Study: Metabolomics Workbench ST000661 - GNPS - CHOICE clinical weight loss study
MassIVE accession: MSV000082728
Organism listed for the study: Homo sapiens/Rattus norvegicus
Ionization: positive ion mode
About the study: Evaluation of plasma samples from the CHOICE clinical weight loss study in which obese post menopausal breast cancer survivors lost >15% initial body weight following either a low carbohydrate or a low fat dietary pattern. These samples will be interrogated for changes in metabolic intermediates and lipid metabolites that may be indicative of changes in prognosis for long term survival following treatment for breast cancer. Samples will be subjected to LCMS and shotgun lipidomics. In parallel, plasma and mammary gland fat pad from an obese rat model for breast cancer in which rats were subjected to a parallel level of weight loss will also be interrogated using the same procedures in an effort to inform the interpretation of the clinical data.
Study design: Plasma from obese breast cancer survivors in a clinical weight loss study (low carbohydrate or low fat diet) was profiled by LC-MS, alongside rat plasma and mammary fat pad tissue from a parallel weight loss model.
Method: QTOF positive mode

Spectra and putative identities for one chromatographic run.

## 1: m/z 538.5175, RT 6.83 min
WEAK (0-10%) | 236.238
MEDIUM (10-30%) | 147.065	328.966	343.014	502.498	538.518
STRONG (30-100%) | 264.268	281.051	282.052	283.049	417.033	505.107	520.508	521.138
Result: Lipid: Cer 18:1;O2/16:0 (C34H67NO3, [M+H]+).
Peak assignments: m/z 236.238 C16H30N+; m/z 264.268 C18H34N+; m/z 502.498 C34H64NO+ (loss of 2 H2O); m/z 520.508 C34H66NO2+ (loss of H2O); m/z 538.518 precursor

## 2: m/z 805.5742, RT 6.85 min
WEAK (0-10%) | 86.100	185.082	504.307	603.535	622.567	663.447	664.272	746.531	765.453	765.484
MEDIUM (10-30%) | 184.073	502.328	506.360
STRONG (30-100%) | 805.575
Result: Unknown.

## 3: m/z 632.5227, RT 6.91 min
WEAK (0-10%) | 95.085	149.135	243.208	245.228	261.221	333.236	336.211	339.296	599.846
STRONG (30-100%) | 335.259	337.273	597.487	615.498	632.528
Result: Level 3: DG 18:2_18:3 | C39H66O5 | [M+NH4]+.
Peak assignments: m/z 261.221 C18H29O+; m/z 335.259 C21H35O3+; m/z 337.273 C21H37O3+; m/z 597.487 C39H65O4+ (loss of H2O + NH3); m/z 615.498 C39H67O5+ (loss of NH3); m/z 632.528 precursor

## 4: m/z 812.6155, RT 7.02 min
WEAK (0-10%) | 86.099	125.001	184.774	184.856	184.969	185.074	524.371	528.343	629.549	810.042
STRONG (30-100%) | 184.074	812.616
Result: Fragments are those of a phosphatidylcholine. Mass fits PC 38:3, C46H86NO8P, as [M+H]+.
Peak assignments: m/z 125.001 C2H6O4P+; m/z 184.074 C5H15NO4P+; m/z 524.371 C26H55NO7P+; m/z 812.616 precursor

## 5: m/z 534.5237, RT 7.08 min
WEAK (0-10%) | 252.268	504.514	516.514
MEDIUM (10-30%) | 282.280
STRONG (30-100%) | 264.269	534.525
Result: Ion formula C35H68NO2+; adduct and structure open. Class: Sphingolipids. Confidence 1.00.
Peak assignments: m/z 252.268 C17H34N+; m/z 264.269 C18H34N+; m/z 282.280 C18H36NO+; m/z 516.514 C35H66NO+ (loss of H2O); m/z 534.525 precursor

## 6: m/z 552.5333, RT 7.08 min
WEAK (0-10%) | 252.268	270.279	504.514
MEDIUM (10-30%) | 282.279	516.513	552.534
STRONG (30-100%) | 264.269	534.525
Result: Cer 18:1;O2/17:0, C35H69NO3, [M+H]+; ceramide by its class-specific fragments.
Peak assignments: m/z 252.268 C17H34N+; m/z 264.269 C18H34N+; m/z 282.279 C18H36NO+; m/z 504.514 C34H66NO+ (loss of CH4O2); m/z 516.513 C35H66NO+ (loss of 2 H2O); m/z 534.525 C35H68NO2+ (loss of H2O); m/z 552.534 precursor

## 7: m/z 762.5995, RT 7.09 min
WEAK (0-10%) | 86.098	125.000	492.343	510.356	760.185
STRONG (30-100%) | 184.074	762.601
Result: phosphatidylcholine; PC 34:0; C42H84NO8P; [M+H]+.
Peak assignments: m/z 125.000 C2H6O4P+; m/z 184.074 C5H15NO4P+; m/z 762.601 precursor

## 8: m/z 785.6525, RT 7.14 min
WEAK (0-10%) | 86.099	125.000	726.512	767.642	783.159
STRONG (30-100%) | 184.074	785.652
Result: [M+H]+ of SM 40:2;O2, C45H89N2O6P (rule-based lipid annotation). Only the total of carbons and double bonds is known.
Peak assignments: m/z 125.000 C2H6O4P+; m/z 184.074 C5H15NO4P+; m/z 767.642 C45H88N2O5P+ (loss of H2O); m/z 785.652 precursor

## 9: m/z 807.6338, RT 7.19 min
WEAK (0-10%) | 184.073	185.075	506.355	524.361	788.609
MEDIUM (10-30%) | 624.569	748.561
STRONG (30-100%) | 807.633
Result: [M+Na]+ of SM 40:2;O2, C45H89N2O6P. Confidence 0.98.
Peak assignments: m/z 748.561 C42H80NNaO6P+ (loss of C3H9N); m/z 807.633 precursor

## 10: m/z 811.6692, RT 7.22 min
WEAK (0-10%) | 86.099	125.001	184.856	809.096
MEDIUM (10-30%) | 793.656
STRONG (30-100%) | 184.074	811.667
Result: Level 3: SM 42:3;O2 | C47H91N2O6P | [M+H]+.
Peak assignments: m/z 125.001 C2H6O4P+; m/z 184.074 C5H15NO4P+; m/z 793.656 C47H90N2O5P+ (loss of H2O); m/z 811.667 precursor

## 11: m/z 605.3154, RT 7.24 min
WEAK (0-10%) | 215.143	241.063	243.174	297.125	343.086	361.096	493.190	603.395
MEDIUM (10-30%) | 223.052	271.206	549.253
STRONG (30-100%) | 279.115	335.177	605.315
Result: Tentative: Bis (2,4-di-tert-butylphenyl) pentaerythritol diphosphite (C33H50O6P2, [M+H]+), CC(C)(C)c1ccc(OP2OCC3(CO2)COP(Oc2ccc(C(C)(C)C)cc2C(C)(C)C)OC3)c(C(C)(C)C)c1, or a close isomer.
Peak assignments: m/z 215.143 C15H19O+; m/z 223.052 C11H12O3P+; m/z 243.174 C17H23O+; m/z 271.206 C19H27O+; m/z 279.115 C15H20O3P+; m/z 335.177 C19H28O3P+; m/z 605.315 precursor

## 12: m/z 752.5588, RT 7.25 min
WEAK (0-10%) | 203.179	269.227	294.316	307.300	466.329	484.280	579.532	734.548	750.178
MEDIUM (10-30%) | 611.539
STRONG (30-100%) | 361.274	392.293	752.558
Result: [M+H]+ of PE O-38:5, C43H78NO7P. Confidence 0.99.
Peak assignments: m/z 203.179 C15H23+; m/z 294.316 C20H40N+; m/z 307.300 C21H39O+; m/z 361.274 C23H37O3+; m/z 484.280 C25H43NO6P+; m/z 611.539 C41H71O3+; m/z 734.548 C43H77NO6P+ (loss of H2O); m/z 752.558 precursor

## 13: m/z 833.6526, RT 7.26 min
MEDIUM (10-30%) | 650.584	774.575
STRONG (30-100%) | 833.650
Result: [M+Na]+ of SM 42:3;O2, C47H91N2O6P. Confidence 0.97.
Peak assignments: m/z 774.575 C44H82NNaO6P+ (loss of C3H9N); m/z 833.650 precursor

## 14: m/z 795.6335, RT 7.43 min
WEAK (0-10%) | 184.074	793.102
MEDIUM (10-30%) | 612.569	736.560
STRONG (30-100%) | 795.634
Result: Likely formula C44H89N2O6P ([M+Na]+, ion C44H89N2NaO6P+). Confidence 0.95.
Peak assignments: m/z 736.560 C41H80NNaO6P+ (loss of C3H9N); m/z 795.634 precursor

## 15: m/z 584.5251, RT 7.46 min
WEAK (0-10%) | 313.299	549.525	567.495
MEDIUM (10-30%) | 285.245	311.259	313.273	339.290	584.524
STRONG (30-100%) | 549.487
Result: Level 3: DG 32:1 | C35H66O5 | [M+NH4]+.
Peak assignments: m/z 285.245 C20H31N+•; m/z 311.259 C19H35O3+; m/z 313.273 C19H37O3+; m/z 339.290 C21H39O3+; m/z 549.487 C35H65O4+ (loss of H2O + NH3); m/z 584.524 precursor

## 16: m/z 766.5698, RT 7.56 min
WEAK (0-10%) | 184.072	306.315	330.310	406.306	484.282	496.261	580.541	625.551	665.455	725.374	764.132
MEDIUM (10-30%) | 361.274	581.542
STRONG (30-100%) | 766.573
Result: Lipid: PC O-36:5 (C44H80NO7P, [M+H]+).
Peak assignments: m/z 184.072 C9H12O4+•; m/z 306.315 C21H40N+; m/z 361.274 C23H37O3+; m/z 406.306 C25H42O4+•; m/z 484.282 C25H43NO6P+; m/z 496.261 C26H41O7P+•; m/z 665.455 C38H66O7P+; m/z 766.573 precursor

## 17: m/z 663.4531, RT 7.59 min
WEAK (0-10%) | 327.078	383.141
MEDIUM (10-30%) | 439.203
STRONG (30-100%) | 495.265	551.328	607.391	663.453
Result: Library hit: Tris(2,4-di-tert-butylphenyl)phosphate; C42H63O4P; [M+H]+; CC(C)(C)c1ccc(OP(=O)(Oc2ccc(C(C)(C)C)cc2C(C)(C)C)Oc2ccc(C(C)(C)C)cc2C(C)(C)C)c(C(C)(C)C)c1. Compound class: Organic acids and derivatives / Organic phosphoric acids and derivatives.
Peak assignments: m/z 383.141 C22H24O4P+; m/z 439.203 C26H32O4P+; m/z 495.265 C30H40O4P+; m/z 551.328 C34H48O4P+; m/z 607.391 C38H56O4P+ (loss of C4H8); m/z 663.453 precursor

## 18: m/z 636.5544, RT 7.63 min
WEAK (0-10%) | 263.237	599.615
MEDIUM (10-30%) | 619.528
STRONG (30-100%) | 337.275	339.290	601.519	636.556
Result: Head-group and chain ions give diacylglycerol: DG 18:1_18:2, C39H70O5, [M+NH4]+.
Peak assignments: m/z 337.275 C21H37O3+; m/z 339.290 C21H39O3+; m/z 601.519 C39H69O4+ (loss of H2O + NH3); m/z 619.528 C39H71O5+ (loss of NH3); m/z 636.556 precursor

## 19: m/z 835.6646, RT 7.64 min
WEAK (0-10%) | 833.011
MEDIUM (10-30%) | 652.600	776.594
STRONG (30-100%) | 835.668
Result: [M+Na]+ of SM 42:2;O2, C47H93N2O6P. Confidence 0.99.
Peak assignments: m/z 776.594 C44H84NNaO6P+ (loss of C3H9N); m/z 835.668 precursor

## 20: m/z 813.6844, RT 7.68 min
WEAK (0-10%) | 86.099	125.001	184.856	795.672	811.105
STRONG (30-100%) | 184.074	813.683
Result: sphingomyelin; SM 42:2;O2; C47H93N2O6P; [M+H]+. Only the total of carbons and double bonds is known.
Peak assignments: m/z 125.001 C2H6O4P+; m/z 184.074 C5H15NO4P+; m/z 795.672 C47H92N2O5P+ (loss of H2O); m/z 813.683 precursor

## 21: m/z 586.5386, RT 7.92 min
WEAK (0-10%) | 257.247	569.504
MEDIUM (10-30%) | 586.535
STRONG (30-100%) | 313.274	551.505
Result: diacylglycerol; DG 16:0_16:0; C35H68O5; [M+NH4]+.
Peak assignments: m/z 313.274 C19H37O3+; m/z 551.505 C35H67O4+ (loss of H2O + NH3); m/z 586.535 precursor

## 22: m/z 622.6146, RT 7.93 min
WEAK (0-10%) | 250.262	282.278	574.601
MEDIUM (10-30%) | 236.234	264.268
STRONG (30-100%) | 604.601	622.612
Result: Likely formula C40H79NO3 ([M+H]+, ion C40H80NO3+). Class: Sphingolipids. Confidence 0.98.
Peak assignments: m/z 264.268 C18H34N+; m/z 282.278 C18H36NO+; m/z 604.601 C40H78NO2+ (loss of H2O); m/z 622.612 precursor

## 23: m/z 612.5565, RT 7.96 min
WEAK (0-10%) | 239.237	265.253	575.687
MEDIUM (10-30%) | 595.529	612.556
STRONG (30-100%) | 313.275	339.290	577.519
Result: [M+NH4]+ of DG 16:0_18:1, C37H70O5 (rule-based lipid annotation).
Peak assignments: m/z 313.275 C19H37O3+; m/z 339.290 C21H39O3+; m/z 577.519 C37H69O4+ (loss of H2O + NH3); m/z 595.529 C37H71O5+ (loss of NH3); m/z 612.556 precursor

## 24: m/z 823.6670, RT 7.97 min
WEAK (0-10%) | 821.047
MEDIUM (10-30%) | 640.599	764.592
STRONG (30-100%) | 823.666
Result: Likely formula C46H93N2O6P ([M+Na]+, ion C46H93N2NaO6P+). Confidence 0.99.
Peak assignments: m/z 640.599 C41H79NNaO2+; m/z 764.592 C43H84NNaO6P+ (loss of C3H9N); m/z 823.666 precursor

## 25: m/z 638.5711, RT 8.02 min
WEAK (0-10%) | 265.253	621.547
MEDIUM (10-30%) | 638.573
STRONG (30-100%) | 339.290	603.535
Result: Lipid: DG 18:1_18:1 (C39H72O5, [M+NH4]+).
Peak assignments: m/z 339.290 C21H39O3+; m/z 603.535 C39H71O4+ (loss of H2O + NH3); m/z 621.547 C39H73O5+ (loss of NH3); m/z 638.573 precursor

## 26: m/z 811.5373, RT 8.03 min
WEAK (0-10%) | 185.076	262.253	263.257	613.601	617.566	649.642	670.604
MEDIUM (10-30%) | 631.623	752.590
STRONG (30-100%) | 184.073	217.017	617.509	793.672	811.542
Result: Unknown.

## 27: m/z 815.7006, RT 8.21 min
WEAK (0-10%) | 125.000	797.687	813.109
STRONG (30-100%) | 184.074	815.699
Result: [M+H]+ of SM 42:1;O2, C47H95N2O6P (rule-based lipid annotation).
Peak assignments: m/z 125.000 C2H6O4P+; m/z 184.074 C5H15NO4P+; m/z 797.687 C47H94N2O5P+ (loss of H2O); m/z 815.699 precursor

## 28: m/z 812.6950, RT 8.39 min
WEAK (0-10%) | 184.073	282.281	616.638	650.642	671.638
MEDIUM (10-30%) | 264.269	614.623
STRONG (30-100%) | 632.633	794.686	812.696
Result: Likely formula C48H93NO8 ([M+H]+, ion C48H94NO8+). Confidence 1.00.
Peak assignments: m/z 264.269 C18H34N+; m/z 614.623 C42H80NO+; m/z 632.633 C42H82NO2+; m/z 650.642 C42H84NO3+; m/z 671.638 C45H83O3+; m/z 794.686 C48H92NO7+ (loss of H2O); m/z 812.696 precursor

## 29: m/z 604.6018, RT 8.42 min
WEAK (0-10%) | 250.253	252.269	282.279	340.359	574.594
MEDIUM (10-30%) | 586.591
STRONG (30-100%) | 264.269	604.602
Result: Ion formula C40H78NO2+; adduct and structure open. Class: Sphingolipids. Confidence 1.00.
Peak assignments: m/z 252.269 C17H34N+; m/z 264.269 C18H34N+; m/z 282.279 C18H36NO+; m/z 574.594 C39H76NO+ (loss of CH2O); m/z 586.591 C40H76NO+ (loss of H2O); m/z 604.602 precursor

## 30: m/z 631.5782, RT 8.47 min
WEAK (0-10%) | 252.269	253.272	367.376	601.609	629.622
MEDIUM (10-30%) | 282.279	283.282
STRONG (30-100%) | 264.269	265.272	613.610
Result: No annotation.
